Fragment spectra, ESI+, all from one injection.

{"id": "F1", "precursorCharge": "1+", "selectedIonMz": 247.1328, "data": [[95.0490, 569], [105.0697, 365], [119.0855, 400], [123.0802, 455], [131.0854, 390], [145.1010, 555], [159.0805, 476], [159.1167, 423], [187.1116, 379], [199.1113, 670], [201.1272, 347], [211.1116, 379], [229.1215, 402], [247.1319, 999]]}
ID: Composition C15H19O3+; not identified further. RT 2.6 min.
Annotated peaks: 247.1319 = precursor; 229.1215 = C15H17O2+ (H2O lost); 211.1116 = C15H15O+ (2 H2O lost); 201.1272 = C14H17O+ (CH2O2 lost); 199.1113 = C14H15O+ (CH4O2 lost); 187.1116 = C13H15O+ (C2H4O2 lost); 159.1167 = C12H15+ (C3H4O3 lost); 159.0805 = C11H11O+ (C4H8O2 lost); 145.1010 = C11H13+ (C4H6O3 lost); 131.0854 = C10H11+ (C5H8O3 lost); 123.0802 = C8H11O+ (C7H8O2 lost); 119.0855 = C9H11+ (C6H8O3 lost); 105.0697 = C8H9+ (C7H10O3 lost); 95.0490 = C6H7O+ (C9H12O2 lost)

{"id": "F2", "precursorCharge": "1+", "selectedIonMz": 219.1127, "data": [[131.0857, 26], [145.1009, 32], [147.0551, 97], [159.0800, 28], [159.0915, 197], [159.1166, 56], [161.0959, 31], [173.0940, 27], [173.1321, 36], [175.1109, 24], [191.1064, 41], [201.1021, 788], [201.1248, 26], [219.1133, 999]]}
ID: C12H15N2O2+; most likely C12H14N2O2 as [M+H]+. No structure assigned. RT 2.6 min.
Annotated peaks: 219.1133 = precursor; 201.1021 = C12H13N2O+ (H2O lost); 159.0915 = C10H11N2+ (C2H4O2 lost); 147.0551 = C8H7N2O+ (C4H8O lost); 145.1009 = C11H13+ (CH2N2O2 lost)

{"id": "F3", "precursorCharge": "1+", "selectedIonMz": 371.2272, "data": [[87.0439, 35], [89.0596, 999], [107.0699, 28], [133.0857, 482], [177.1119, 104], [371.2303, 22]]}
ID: Composition C16H35O9+; not identified further. RT 2.5 min.
Annotated peaks: 371.2303 = precursor; 177.1119 = C8H17O4+ (C8H18O5 lost); 89.0596 = C4H9O2+

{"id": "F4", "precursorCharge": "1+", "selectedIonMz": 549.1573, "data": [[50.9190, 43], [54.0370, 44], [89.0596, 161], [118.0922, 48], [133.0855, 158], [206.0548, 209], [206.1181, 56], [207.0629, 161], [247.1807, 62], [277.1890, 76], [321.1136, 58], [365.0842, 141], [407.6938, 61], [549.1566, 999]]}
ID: C24H30NaO13+; most likely C24H30O13 as [M+Na]+. No structure assigned. RT 2.9 min.
Candidates for C24H30O13 [M+Na]+, with the chance of each: COc1cc(C(=O)OCC2OC(Oc3c(OC)cc(CO)cc3OC)C(O)C(O)C2O)cc(OC)c1O (in silico) (0.16); COc1cc(C(=O)OCC2OC(Oc3cc(OC)c(OC)c(OC)c3)C(O)C(O)C2O)cc(OC)c1O (0.07); COc1cc(OC)c(OC2OC(COC(=O)c3cc(OC)c(O)c(OC)c3)C(O)C(O)C2O)c(OC)c1 (in silico) (0.03); something else (0.74)
Annotated peaks: 549.1566 = precursor; 365.0842 = C15H18NaO9+ (C9H12O4 lost); 207.0629 = C9H12NaO4+; 206.0548 = C9H11NaO4+•; 89.0596 = C4H9O2+

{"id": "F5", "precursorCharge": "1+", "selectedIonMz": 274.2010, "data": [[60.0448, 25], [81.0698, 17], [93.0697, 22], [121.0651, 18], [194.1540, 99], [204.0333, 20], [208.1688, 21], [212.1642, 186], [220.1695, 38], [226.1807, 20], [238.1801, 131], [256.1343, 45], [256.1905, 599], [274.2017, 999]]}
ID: C14H28NO4+; most likely C14H27NO4 as [M+H]+. No structure assigned. RT 2.5 min.
Annotated peaks: 274.2017 = precursor; 256.1905 = C14H26NO3+ (H2O lost); 238.1801 = C14H24NO2+ (2 H2O lost); 220.1695 = C14H22NO+ (3 H2O lost); 212.1642 = C12H22NO2+ (C2H6O2 lost); 194.1540 = C12H20NO+ (C2H8O3 lost); 60.0448 = C2H6NO+

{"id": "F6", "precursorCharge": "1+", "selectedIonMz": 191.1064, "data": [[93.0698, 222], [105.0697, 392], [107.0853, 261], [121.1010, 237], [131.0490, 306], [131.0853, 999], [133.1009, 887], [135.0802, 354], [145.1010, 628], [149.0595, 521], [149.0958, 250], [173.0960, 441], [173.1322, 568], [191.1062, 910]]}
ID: Composition C12H15O2+; not identified further. RT 2.6 min.
Annotated peaks: 191.1062 = precursor; 173.0960 = C12H13O+ (H2O lost); 149.0958 = C10H13O+ (C2H2O lost); 149.0595 = C9H9O2+ (C3H6 lost); 145.1010 = C11H13+ (CH2O2 lost); 135.0802 = C9H11O+ (C3H4O lost); 131.0853 = C10H11+ (C2H4O2 lost); 131.0490 = C9H7O+ (C3H8O lost); 107.0853 = C8H11+ (C4H4O2 lost); 105.0697 = C8H9+ (C4H6O2 lost); 93.0698 = C7H9+ (C5H6O2 lost)

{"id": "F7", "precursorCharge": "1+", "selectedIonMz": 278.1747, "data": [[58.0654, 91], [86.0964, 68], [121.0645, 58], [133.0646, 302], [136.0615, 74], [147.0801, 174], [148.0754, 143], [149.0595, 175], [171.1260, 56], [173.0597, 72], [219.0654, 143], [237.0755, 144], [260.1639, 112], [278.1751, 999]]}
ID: Composition C16H24NO3+; not identified further. RT 2.8 min.
Annotated peaks: 278.1751 = precursor; 260.1639 = C16H22NO2+ (H2O lost); 149.0595 = C9H9O2+ (C7H15NO lost); 148.0754 = C9H10NO+ (C7H14O2 lost); 147.0801 = C10H11O+ (C6H13NO2 lost); 133.0646 = C9H9O+ (C7H15NO2 lost); 121.0645 = C8H9O+ (C8H15NO2 lost); 86.0964 = C5H12N+ (C11H12O3 lost); 58.0654 = C3H8N+

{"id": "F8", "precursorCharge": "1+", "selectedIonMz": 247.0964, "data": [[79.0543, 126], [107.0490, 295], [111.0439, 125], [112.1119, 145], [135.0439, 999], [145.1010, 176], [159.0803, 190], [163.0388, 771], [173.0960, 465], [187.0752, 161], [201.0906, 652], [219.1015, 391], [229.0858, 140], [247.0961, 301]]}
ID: Composition C14H15O4+; not identified further. RT 2.8 min.
Annotated peaks: 247.0961 = precursor; 229.0858 = C14H13O3+ (H2O lost); 219.1015 = C13H15O3+ (CO lost); 201.0906 = C13H13O2+ (CH2O2 lost); 187.0752 = C12H11O2+ (C2H4O2 lost); 173.0960 = C12H13O+ (C2H2O3 lost); 163.0388 = C9H7O3+ (C5H8O lost); 159.0803 = C11H11O+ (C3H4O3 lost); 145.1010 = C11H13+ (C3H2O4 lost); 135.0439 = C8H7O2+ (C6H8O2 lost); 111.0439 = C6H7O2+ (C8H8O2 lost); 107.0490 = C7H7O+ (C7H8O3 lost); 79.0543 = C6H7+ (C8H8O4 lost)

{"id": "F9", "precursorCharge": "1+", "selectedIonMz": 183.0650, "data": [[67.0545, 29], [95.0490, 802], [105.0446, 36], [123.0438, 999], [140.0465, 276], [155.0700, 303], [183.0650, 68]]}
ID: Syringaldehyde, C9H10O4, [M+H]+, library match (level 2). SMILES COc1cc(C=O)cc(OC)c1O. RT 2.7 min.
Annotated peaks: 183.0650 = precursor; 155.0700 = C8H11O3+ (CO lost); 140.0465 = C7H8O3+•; 123.0438 = C7H7O2+ (C2H4O2 lost); 95.0490 = C6H7O+ (C3H4O3 lost); 67.0545 = C5H7+ (C4H4O4 lost)

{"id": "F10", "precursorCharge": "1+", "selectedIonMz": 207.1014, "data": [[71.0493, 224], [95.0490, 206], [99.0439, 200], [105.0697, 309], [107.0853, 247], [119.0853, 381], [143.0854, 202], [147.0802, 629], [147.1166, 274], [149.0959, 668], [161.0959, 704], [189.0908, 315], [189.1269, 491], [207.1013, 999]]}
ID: Composition C12H15O3+; not identified further. RT 2.7 min.
Annotated peaks: 207.1013 = precursor; 189.0908 = C12H13O2+ (H2O lost); 161.0959 = C11H13O+ (CH2O2 lost); 149.0959 = C10H13O+ (C2H2O2 lost); 147.0802 = C10H11O+ (C2H4O2 lost); 143.0854 = C11H11+ (CH2O2 + H2O lost); 119.0853 = C9H11+ (C3H4O3 lost); 107.0853 = C8H11+ (C4H4O3 lost); 105.0697 = C8H9+ (C4H6O3 lost); 99.0439 = C5H7O2+ (C7H8O lost); 95.0490 = C6H7O+ (C6H8O2 lost); 71.0493 = C4H7O+ (C8H8O2 lost)

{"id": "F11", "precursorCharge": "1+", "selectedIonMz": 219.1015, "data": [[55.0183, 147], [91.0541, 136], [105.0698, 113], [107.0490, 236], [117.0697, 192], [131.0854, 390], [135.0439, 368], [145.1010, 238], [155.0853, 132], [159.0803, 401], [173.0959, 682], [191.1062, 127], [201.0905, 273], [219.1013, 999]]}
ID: Composition C13H15O3+; not identified further. Possibly an in-source product of F8. RT 2.8 min.
Annotated peaks: 219.1013 = precursor; 201.0905 = C13H13O2+ (H2O lost); 191.1062 = C12H15O2+ (CO lost); 173.0959 = C12H13O+ (CH2O2 lost); 159.0803 = C11H11O+ (C2H4O2 lost); 155.0853 = C12H11+ (CH2O2 + H2O lost); 145.1010 = C11H13+ (C2H2O3 lost); 135.0439 = C8H7O2+ (C5H8O lost); 131.0854 = C10H11+ (C3H4O3 lost); 117.0697 = C9H9+ (C4H6O3 lost); 107.0490 = C7H7O+ (C6H8O2 lost); 105.0698 = C8H9+ (C5H6O3 lost); 91.0541 = C7H7+ (C6H8O3 lost); 55.0183 = C3H3O+ (C10H12O2 lost)

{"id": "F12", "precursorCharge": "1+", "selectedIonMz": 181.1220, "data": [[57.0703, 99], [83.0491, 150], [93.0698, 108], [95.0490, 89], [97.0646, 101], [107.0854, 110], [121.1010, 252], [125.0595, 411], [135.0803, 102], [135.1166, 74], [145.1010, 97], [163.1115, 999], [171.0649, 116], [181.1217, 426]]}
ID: C11H17O2+; most likely C11H16O2 as [M+H]+. No structure assigned. RT 2.6 min.
Candidates for C11H16O2 [M+H]+, with the chance of each: 3-methyl-1-(7-oxabicyclo[2.2.1]heptan-2-yl)but-2-en-1-one, CC(C)=CC(=O)C1CC2CCC1O2 (0.09); 2,2-dimethyl-5,6,7,8-tetrahydro-3H-chromen-4-one, CC1(C)CC(=O)C2=C(CCCC2)O1 (0.06); CC(C)=CC(=O)CC1CCCC1=O (in silico) (0.03); something else (0.82)
Annotated peaks: 181.1217 = precursor; 163.1115 = C11H15O+ (H2O lost); 145.1010 = C11H13+ (2 H2O lost); 135.1166 = C10H15+ (CH2O2 lost); 135.0803 = C9H11O+ (C2H6O lost); 125.0595 = C7H9O2+ (C4H8 lost); 107.0854 = C8H11+ (C3H6O2 lost); 97.0646 = C6H9O+ (C5H8O lost); 95.0490 = C6H7O+ (C5H10O lost); 93.0698 = C7H9+ (C4H8O2 lost); 83.0491 = C5H7O+ (C6H10O lost); 57.0703 = C4H9+ (C7H8O2 lost)

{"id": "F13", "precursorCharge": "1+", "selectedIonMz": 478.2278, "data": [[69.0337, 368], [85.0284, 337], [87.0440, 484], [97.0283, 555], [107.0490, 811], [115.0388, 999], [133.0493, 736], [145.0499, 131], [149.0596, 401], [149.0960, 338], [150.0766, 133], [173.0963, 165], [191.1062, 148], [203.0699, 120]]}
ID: [M+NH4]+ of C21H32O11; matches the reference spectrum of CC(CCc1ccc(O)cc1)OC1OC(COC2OCC(O)(CO)C2O)C(O)C(O)C1O. Regioisomers cannot be ruled out by MS2. RT 2.7 min.
Annotated peaks: 203.0699 = C12H11O3+; 191.1062 = C12H15O2+; 173.0963 = C12H13O+; 150.0766 = C5H12NO4+; 149.0960 = C10H13O+; 149.0596 = C9H9O2+; 145.0499 = C6H9O4+; 133.0493 = C5H9O4+; 115.0388 = C5H7O3+; 107.0490 = C7H7O+; 97.0283 = C5H5O2+; 87.0440 = C4H7O2+; 85.0284 = C4H5O2+; 69.0337 = C4H5O+

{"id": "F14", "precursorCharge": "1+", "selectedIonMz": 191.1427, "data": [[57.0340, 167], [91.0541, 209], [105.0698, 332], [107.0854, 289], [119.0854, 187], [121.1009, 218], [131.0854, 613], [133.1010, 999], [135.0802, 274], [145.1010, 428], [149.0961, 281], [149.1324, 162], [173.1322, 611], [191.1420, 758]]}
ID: Composition C13H19O+; not identified further. RT 2.5 min.
Annotated peaks: 191.1420 = precursor; 173.1322 = C13H17+ (H2O lost); 149.1324 = C11H17+ (C2H2O lost); 149.0961 = C10H13O+ (C3H6 lost); 145.1010 = C11H13+ (C2H6O lost); 135.0802 = C9H11O+ (C4H8 lost); 131.0854 = C10H11+ (C3H8O lost); 119.0854 = C9H11+ (C4H8O lost); 107.0854 = C8H11+ (C5H8O lost); 105.0698 = C8H9+ (C5H10O lost); 91.0541 = C7H7+ (C6H12O lost); 57.0340 = C3H5O+ (C10H14 lost)

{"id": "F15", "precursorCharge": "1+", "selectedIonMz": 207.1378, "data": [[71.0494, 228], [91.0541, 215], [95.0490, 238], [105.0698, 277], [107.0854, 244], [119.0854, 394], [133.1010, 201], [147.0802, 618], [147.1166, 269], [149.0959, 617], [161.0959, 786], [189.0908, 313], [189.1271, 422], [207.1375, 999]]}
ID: C13H19O2+; most likely C13H18O2 as [M+H]+. No structure assigned. RT 2.7 min.
Candidates for C13H18O2 [M+H]+, with the chance of each: 4-Oxo-b-ionone, CC(=O)C=CC1=C(C)C(=O)CCC1(C)C (0.07); CC1=CCC2(O1)C(C)=CC(=O)CC2(C)C (0.06); 3,5,5-trimethyl-4-[(E)-3-oxobut-1-enyl]cyclohex-3-en-1-one, CC(=O)C=CC1=C(C)CC(=O)CC1(C)C (0.05); something else (0.82)
Annotated peaks: 207.1375 = precursor; 189.1271 = C13H17O+ (H2O lost); 161.0959 = C11H13O+ (C2H6O lost); 149.0959 = C10H13O+ (C3H6O lost); 147.1166 = C11H15+ (C2H4O2 lost); 147.0802 = C10H11O+ (C3H8O lost); 119.0854 = C9H11+ (C4H8O2 lost); 107.0854 = C8H11+ (C5H8O2 lost); 105.0698 = C8H9+ (C5H10O2 lost); 95.0490 = C6H7O+ (C7H12O lost); 91.0541 = C7H7+ (C6H12O2 lost); 71.0494 = C4H7O+ (C9H12O lost)

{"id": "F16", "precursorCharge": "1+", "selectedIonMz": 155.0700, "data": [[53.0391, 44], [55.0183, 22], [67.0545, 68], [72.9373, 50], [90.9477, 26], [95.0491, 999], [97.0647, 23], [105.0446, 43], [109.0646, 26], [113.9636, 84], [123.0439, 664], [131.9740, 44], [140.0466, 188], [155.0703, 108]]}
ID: Composition C8H11O3+; not identified further. Possibly formed in the source. RT 2.7 min.
Annotated peaks: 155.0703 = precursor; 140.0466 = C7H8O3+•; 123.0439 = C7H7O2+ (CH4O lost); 95.0491 = C6H7O+ (C2H4O2 lost); 67.0545 = C5H7+ (C3H4O3 lost); 53.0391 = C4H5+ (C4H6O3 lost)

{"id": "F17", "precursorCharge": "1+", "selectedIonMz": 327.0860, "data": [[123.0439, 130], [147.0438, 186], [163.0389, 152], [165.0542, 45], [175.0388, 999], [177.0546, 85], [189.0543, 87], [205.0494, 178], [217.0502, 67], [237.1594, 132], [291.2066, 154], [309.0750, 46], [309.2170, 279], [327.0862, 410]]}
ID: Composition C18H15O6+; not identified further. RT 2.8 min.
Annotated peaks: 327.0862 = precursor; 309.0750 = C18H13O5+ (H2O lost); 217.0502 = C12H9O4+ (C6H6O2 lost); 205.0494 = C11H9O4+ (C7H6O2 lost); 189.0543 = C11H9O3+ (C7H6O3 lost); 177.0546 = C10H9O3+ (C8H6O3 lost); 175.0388 = C10H7O3+ (C8H8O3 lost); 165.0542 = C9H9O3+ (C9H6O3 lost); 163.0389 = C9H7O3+ (C9H8O3 lost); 147.0438 = C9H7O2+ (C9H8O4 lost); 123.0439 = C7H7O2+

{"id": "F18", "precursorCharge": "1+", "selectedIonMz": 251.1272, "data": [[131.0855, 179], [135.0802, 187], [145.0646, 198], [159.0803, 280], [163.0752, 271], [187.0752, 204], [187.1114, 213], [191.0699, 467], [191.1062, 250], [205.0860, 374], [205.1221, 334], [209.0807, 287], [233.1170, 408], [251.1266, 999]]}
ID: Composition C14H19O4+; not identified further. RT 2.8 min.
Annotated peaks: 251.1266 = precursor; 233.1170 = C14H17O3+ (H2O lost); 209.0807 = C11H13O4+ (C3H6 lost); 205.1221 = C13H17O2+ (CH2O2 lost); 205.0860 = C12H13O3+ (C2H6O lost); 191.1062 = C12H15O2+ (C2H4O2 lost); 191.0699 = C11H11O3+ (C3H8O lost); 187.1114 = C13H15O+ (CH2O2 + H2O lost); 187.0752 = C12H11O2+ (C2H8O2 lost); 163.0752 = C10H11O2+ (C4H8O2 lost); 159.0803 = C11H11O+ (C3H8O3 lost); 145.0646 = C10H9O+ (C4H10O3 lost); 135.0802 = C9H11O+ (C5H8O3 lost); 131.0855 = C10H11+ (C4H8O4 lost)

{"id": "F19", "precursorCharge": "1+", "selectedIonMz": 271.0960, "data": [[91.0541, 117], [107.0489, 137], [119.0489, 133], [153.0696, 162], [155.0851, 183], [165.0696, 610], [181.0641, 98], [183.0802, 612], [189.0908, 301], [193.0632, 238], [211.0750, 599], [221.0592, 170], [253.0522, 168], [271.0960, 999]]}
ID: Composition C16H15O4+; not identified further. Class: Stilbenes. RT 2.6 min.
Annotated peaks: 271.0960 = precursor; 221.0592 = C15H9O2+ (CH6O2 lost); 211.0750 = C14H11O2+ (C2H4O2 lost); 189.0908 = C12H13O2+ (C4H2O2 lost); 183.0802 = C13H11O+ (C3H4O3 lost); 181.0641 = C13H9O+ (C3H6O3 lost); 165.0696 = C13H9+ (C3H6O4 lost); 155.0851 = C12H11+ (C4H4O4 lost); 153.0696 = C12H9+ (C4H6O4 lost); 119.0489 = C8H7O+ (C8H8O3 lost); 107.0489 = C7H7O+ (C9H8O3 lost); 91.0541 = C7H7+ (C9H8O4 lost)

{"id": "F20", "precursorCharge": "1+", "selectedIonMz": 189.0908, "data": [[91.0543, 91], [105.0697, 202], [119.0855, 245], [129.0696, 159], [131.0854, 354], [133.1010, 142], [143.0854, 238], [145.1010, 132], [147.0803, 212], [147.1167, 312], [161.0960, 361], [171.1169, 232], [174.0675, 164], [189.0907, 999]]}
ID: Composition C12H13O2+; not identified further. RT 2.9 min.
Annotated peaks: 189.0907 = precursor; 174.0675 = C11H10O2+•; 161.0960 = C11H13O+ (CO lost); 147.0803 = C10H11O+ (C2H2O lost); 145.1010 = C11H13+ (CO2 lost); 143.0854 = C11H11+ (CH2O2 lost); 131.0854 = C10H11+ (C2H2O2 lost); 129.0696 = C10H9+ (C2H4O2 lost); 119.0855 = C9H11+ (C3H2O2 lost); 105.0697 = C8H9+ (C4H4O2 lost); 91.0543 = C7H7+ (C5H6O2 lost)

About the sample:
Source given for the study: environmental samples
MS platform: Q Exactive
Study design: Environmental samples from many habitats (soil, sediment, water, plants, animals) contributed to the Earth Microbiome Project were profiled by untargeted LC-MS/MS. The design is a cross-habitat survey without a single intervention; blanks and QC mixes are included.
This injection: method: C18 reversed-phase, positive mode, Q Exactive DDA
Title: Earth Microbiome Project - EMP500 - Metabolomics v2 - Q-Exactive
